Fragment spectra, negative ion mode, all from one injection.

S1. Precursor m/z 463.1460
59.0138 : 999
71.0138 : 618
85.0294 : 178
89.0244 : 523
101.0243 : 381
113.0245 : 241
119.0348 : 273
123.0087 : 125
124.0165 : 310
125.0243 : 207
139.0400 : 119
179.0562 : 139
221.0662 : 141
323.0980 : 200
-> The ion is C19H27O13-. Confidence 1.00. CE 27.5.

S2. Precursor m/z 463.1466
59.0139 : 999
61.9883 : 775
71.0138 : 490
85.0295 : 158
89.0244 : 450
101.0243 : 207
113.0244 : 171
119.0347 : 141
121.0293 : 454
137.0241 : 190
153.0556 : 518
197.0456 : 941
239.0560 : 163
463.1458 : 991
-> The ion is C19H27O13-. Confidence 0.99. CE 27.5.

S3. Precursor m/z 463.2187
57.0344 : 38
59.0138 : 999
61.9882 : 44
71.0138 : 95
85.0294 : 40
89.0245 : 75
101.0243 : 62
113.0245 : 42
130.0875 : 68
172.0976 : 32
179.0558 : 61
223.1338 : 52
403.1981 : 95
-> The ion is C21H35O11-. Likely class: Prenol lipids. Confidence 0.99. CE 27.5.

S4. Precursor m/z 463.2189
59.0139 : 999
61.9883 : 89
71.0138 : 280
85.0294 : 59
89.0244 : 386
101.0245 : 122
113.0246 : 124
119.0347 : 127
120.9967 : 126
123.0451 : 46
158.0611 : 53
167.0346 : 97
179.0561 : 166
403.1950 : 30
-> The ion is C21H35O11-. Likely class: Prenol lipids. Confidence 0.99. CE 27.5.

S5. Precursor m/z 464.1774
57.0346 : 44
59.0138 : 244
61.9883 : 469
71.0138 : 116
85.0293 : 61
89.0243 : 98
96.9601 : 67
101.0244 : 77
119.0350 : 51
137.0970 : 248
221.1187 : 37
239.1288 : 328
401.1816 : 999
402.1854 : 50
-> Level 4: C19H30NO12-. CE 27.5.

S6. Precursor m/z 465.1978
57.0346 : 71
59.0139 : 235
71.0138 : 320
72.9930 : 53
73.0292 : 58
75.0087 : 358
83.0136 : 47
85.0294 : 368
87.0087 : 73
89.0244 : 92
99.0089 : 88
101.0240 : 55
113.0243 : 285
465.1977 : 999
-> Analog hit: a known compound | CC1(C)C2CC=C(COC3OC(COC4OCC(O)(CO)C4O)C(O)C(O)C3O)C1C2 | [M+HCOO]- | delta -26.0157 | -C2H2. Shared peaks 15, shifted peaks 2. Formula C19H32O10, [M+HCOO]-. Most simply C2H2 fewer, position undetermined. The link is tentative. CE 27.5.

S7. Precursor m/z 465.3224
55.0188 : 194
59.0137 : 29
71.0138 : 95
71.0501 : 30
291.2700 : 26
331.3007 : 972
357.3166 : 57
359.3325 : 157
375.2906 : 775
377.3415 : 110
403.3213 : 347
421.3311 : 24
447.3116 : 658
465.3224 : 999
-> C27H45O6-; most likely C27H46O6 as [M-H]-. No structure assigned. Confidence 0.97. CE 27.5.

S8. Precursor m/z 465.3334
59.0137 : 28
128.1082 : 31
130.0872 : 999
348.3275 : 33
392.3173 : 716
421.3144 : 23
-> C26H45N2O5- fits the precursor and fragments; [M-H]- of C26H46N2O5. Structure not assigned. CE 27.5.

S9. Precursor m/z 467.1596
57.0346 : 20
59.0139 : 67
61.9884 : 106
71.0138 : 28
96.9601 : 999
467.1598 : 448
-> The ion is C19H31O11S-. Confidence 0.99. CE 27.5.

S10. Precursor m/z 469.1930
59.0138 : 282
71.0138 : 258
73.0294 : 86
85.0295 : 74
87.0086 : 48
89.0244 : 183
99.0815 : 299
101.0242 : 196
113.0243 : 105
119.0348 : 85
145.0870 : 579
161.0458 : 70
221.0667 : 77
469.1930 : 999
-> The ion is C19H33O13-. Confidence 1.00. CE 27.5.

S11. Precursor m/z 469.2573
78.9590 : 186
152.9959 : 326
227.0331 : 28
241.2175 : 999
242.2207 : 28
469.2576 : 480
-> Lipid: LPG 15:0 (C21H43O9P, [M-H]-). Branching and the place of the chain on the backbone are not determined. CE 27.5.

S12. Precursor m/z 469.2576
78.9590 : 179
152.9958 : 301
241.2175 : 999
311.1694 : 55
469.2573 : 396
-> [M-H]- of LPG 15:0, C21H43O9P (rule-based lipid annotation). Branching and the place of the chain on the backbone are not determined. CE 27.5.

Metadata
Study organism: Triticum aestivum
MS platform: Q Exactive
Dataset: Reference metabolome of Triticum aestivum, several tissues, redundant spectra removed
